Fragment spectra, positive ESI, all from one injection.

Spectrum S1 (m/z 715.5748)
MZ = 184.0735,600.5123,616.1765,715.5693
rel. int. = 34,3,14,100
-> [M+H]+ of SM 35:2;O2, C40H79N2O6P (rule-based lipid annotation). RT 339 s.
Peak assignments: m/z 184.0735 C5H15NO4P+; m/z 600.5123 C35H71NO4P+; m/z 715.5693 precursor

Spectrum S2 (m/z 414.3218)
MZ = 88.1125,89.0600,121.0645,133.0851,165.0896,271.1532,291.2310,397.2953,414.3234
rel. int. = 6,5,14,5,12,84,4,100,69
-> Composition C23H44NO5+; not identified further. Estimated probability 1.00. RT 96 s.
Peak assignments: m/z 121.0645 C8H9O+; m/z 271.1532 C14H23O5+; m/z 397.2953 C23H41O5+ (NH3 lost); m/z 414.3234 precursor

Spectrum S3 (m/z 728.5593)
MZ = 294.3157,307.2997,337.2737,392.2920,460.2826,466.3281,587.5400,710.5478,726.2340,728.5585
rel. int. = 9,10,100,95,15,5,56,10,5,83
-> Composition C41H79NO7P+; not identified further. Class: Glycerophospholipids. Estimated probability 0.99. RT 435 s.
Peak assignments: m/z 294.3157 C20H40N+; m/z 307.2997 C21H39O+; m/z 337.2737 C21H37O3+; m/z 460.2826 C23H43NO6P+; m/z 466.3281 C23H49NO6P+; m/z 587.5400 C39H71O3+; m/z 710.5478 C41H77NO6P+ (H2O lost); m/z 728.5585 precursor

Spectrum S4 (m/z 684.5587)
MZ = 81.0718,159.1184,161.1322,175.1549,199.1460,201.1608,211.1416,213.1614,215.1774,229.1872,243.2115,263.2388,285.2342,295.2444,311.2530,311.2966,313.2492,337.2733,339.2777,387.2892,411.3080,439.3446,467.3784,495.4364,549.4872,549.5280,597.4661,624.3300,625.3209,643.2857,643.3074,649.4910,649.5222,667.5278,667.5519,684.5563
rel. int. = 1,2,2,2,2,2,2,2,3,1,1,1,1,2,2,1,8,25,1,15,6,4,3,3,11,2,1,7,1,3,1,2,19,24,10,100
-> Composition C43H74NO5+; not identified further. Class: Glycerolipids. Estimated probability 0.98. RT 441 s.
Peak assignments: m/z 161.1322 C12H17+; m/z 243.2115 C18H27+; m/z 337.2733 C21H37O3+; m/z 387.2892 C25H39O3+; m/z 411.3080 C24H43O5+; m/z 467.3784 C31H49NO2+•; m/z 549.4872 C35H65O4+; m/z 649.5222 C43H69O4+ (H2O + NH3 lost); m/z 667.5278 C43H71O5+ (NH3 lost); m/z 667.5519 C43H73NO4+•; m/z 684.5563 precursor

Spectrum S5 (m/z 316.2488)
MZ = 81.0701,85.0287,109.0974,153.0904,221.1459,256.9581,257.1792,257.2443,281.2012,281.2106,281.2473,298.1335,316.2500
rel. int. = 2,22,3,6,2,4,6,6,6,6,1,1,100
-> Composition C17H34NO4+; not identified further. Class: Fatty Acyls. Estimated probability 0.98. RT 30 s.
Peak assignments: m/z 81.0701 C6H9+; m/z 85.0287 C4H5O2+; m/z 153.0904 C9H13O2+; m/z 281.2106 C17H29O3+ (H2O + NH3 lost); m/z 316.2500 precursor

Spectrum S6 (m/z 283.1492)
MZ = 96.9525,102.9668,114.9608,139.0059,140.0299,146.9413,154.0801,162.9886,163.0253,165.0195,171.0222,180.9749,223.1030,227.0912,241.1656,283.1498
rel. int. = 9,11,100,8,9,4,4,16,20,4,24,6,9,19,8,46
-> C12H28O3PS+; most likely C12H27O3PS as [M+H]+. No structure assigned. Estimated probability 0.93. RT 218 s.
Peak assignments: m/z 114.9608 H4O3PS+; m/z 283.1498 precursor
Structure candidates for C12H27O3PS [M+H]+, most likely first: 16% CCCCOP(=S)(OCCCC)OCCCC; 84% other

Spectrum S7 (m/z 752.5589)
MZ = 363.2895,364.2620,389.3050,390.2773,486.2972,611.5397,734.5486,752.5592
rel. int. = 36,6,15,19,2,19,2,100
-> C43H79NO7P+; most likely C43H78NO7P as [M+H]+. No structure assigned. Class: Glycerophospholipids. Estimated probability 0.95. RT 421 s.
Peak assignments: m/z 363.2895 C23H39O3+; m/z 389.3050 C25H41O3+; m/z 486.2972 C25H45NO6P+; m/z 611.5397 C41H71O3+; m/z 734.5486 C43H77NO6P+ (H2O lost); m/z 752.5592 precursor

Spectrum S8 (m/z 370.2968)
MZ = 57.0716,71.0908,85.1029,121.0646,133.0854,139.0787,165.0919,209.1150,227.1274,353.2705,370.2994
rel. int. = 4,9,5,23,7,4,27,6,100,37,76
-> [M+NH4]+ of C21H36O4. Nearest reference: MG 18:3; the fit is partial. (monoacylglycerol). RT 99 s.
Peak assignments: m/z 121.0646 C8H9O+; m/z 165.0919 C10H13O2+; m/z 227.1274 C12H19O4+

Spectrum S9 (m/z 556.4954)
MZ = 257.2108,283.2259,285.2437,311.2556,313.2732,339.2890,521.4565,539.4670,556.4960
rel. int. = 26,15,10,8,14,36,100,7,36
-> Level 3: DG 30:1 | C33H62O5 | [M+NH4]+. RT 415 s.
Peak assignments: m/z 257.2108 C15H29O3+; m/z 283.2259 C17H31O3+; m/z 285.2437 C17H33O3+; m/z 311.2556 C19H35O3+; m/z 313.2732 C19H37O3+; m/z 339.2890 C21H39O3+; m/z 521.4565 C33H61O4+ (H2O + NH3 lost); m/z 539.4670 C33H63O5+ (NH3 lost); m/z 556.4960 precursor

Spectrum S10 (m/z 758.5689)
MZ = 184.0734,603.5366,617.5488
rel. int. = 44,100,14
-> Composition C42H81NO8P+; not identified further. Class: Glycerophospholipids. Estimated probability 0.99. RT 428 s.
Peak assignments: m/z 184.0734 C5H15NO4P+; m/z 603.5366 C39H71O4+; m/z 617.5488 C40H73O4+

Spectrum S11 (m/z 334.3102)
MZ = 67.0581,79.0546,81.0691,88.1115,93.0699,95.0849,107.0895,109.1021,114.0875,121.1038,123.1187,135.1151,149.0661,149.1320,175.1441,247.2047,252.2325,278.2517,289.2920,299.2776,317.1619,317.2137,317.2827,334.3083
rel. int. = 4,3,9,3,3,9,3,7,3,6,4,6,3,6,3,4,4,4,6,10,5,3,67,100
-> Composition C22H40NO+; not identified further. Estimated probability 0.99. RT 200 s.
Peak assignments: m/z 79.0546 C6H7+; m/z 81.0691 C6H9+; m/z 88.1115 C5H14N+; m/z 93.0699 C7H9+; m/z 95.0849 C7H11+; m/z 109.1021 C8H13+; m/z 149.1320 C11H17+; m/z 247.2047 C17H27O+ (C5H13N lost); m/z 252.2325 C16H30NO+ (C6H10 lost); m/z 317.2827 C22H37O+ (NH3 lost); m/z 334.3083 precursor

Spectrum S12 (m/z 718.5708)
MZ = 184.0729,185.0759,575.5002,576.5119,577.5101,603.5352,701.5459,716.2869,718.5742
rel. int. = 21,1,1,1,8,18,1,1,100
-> C40H81NO7P+; most likely C40H80NO7P as [M+H]+. No structure assigned. Class: Glycerophospholipids. Estimated probability 0.94. RT 387 s.
Peak assignments: m/z 184.0729 C5H15NO4P+; m/z 575.5002 C37H67O4+; m/z 576.5119 C33H71NO4P+; m/z 603.5352 C39H71O4+; m/z 701.5459 C40H78O7P+ (NH3 lost); m/z 718.5742 precursor

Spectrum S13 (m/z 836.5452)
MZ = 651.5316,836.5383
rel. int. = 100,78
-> Fragments are those of a phosphatidylserine. Mass fits PS 40:6, C46H78NO10P, as [M+H]+. Sum composition; the individual chains are not resolved. RT 335 s.

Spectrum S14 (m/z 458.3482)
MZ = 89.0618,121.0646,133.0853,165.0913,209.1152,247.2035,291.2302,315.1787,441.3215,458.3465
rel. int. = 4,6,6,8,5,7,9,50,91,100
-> C25H48NO6+; most likely C25H44O6 as [M+NH4]+. No structure assigned. Class: Benzene and substituted derivatives. Estimated probability 0.99. RT 91 s.
Peak assignments: m/z 121.0646 C8H9O+; m/z 165.0913 C10H13O2+; m/z 315.1787 C16H27O6+; m/z 441.3215 C25H45O6+ (NH3 lost); m/z 458.3465 precursor
Structure candidates for C25H44O6 [M+NH4]+, most likely first: 50% CCCCCCC(C)(C)c1ccc(OCCOCCOCCOCCOCCO)cc1; 6% CCCCCCCCCc1ccc(OCCOCCOCCOCCOCCO)cc1; 4% CCC(C)CCC(CC)c1ccc(OCCOCCOCCOCCOCCO)cc1; 4% CCCCCC(C)(CC)c1ccc(OCCOCCOCCOCCOCCO)cc1; 36% other

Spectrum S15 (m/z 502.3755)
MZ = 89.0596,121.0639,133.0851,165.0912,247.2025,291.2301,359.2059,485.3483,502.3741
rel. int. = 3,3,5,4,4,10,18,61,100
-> C27H52NO7+; most likely C27H48O7 as [M+NH4]+. No structure assigned. Class: Benzene and substituted derivatives. Estimated probability 0.90. RT 90 s.
Peak assignments: m/z 121.0639 C8H9O+; m/z 165.0912 C10H13O2+; m/z 359.2059 C18H31O7+; m/z 485.3483 C27H49O7+ (NH3 lost); m/z 502.3741 precursor
Structure candidates for C27H48O7 [M+NH4]+, most likely first: 13% CCCCCCC(C)(C)c1ccc(OCCOCCOCCOCCOCCOCCO)cc1; 12% CCCCCCCCCc1ccc(OCCOCCOCCOCCOCCOCCO)cc1; 75% other

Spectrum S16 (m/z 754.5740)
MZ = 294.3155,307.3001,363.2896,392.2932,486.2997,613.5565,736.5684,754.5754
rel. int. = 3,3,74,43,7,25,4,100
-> Composition C43H81NO7P+; not identified further. Class: Glycerophospholipids. Estimated probability 1.00. RT 447 s.
Peak assignments: m/z 294.3155 C20H40N+; m/z 307.3001 C21H39O+; m/z 363.2896 C23H39O3+; m/z 486.2997 C25H45NO6P+; m/z 613.5565 C41H73O3+; m/z 736.5684 C43H79NO6P+ (H2O lost); m/z 754.5754 precursor

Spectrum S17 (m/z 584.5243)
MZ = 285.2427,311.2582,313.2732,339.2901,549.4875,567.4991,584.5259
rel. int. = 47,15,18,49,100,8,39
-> DG 32:1, C35H66O5, [M+NH4]+; diacylglycerol by its class-specific fragments. Sum composition; the individual chains are not resolved. RT 448 s.
Peak assignments: m/z 285.2427 C17H33O3+; m/z 311.2582 C19H35O3+; m/z 313.2732 C19H37O3+; m/z 339.2901 C21H39O3+; m/z 549.4875 C35H65O4+ (H2O + NH3 lost); m/z 567.4991 C35H67O5+ (NH3 lost); m/z 584.5259 precursor

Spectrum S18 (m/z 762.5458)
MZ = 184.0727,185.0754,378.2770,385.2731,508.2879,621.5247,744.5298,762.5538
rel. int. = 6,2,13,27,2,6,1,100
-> Formula only (level 4): ion C44H77NO7P+; adduct uncertain. RT 410 s.
Peak assignments: m/z 184.0727 C5H15NO4P+; m/z 621.5247 C42H69O3+; m/z 744.5298 C44H75NO6P+ (H2O lost)

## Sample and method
Source: Homo sapiens
Material: plasma
Data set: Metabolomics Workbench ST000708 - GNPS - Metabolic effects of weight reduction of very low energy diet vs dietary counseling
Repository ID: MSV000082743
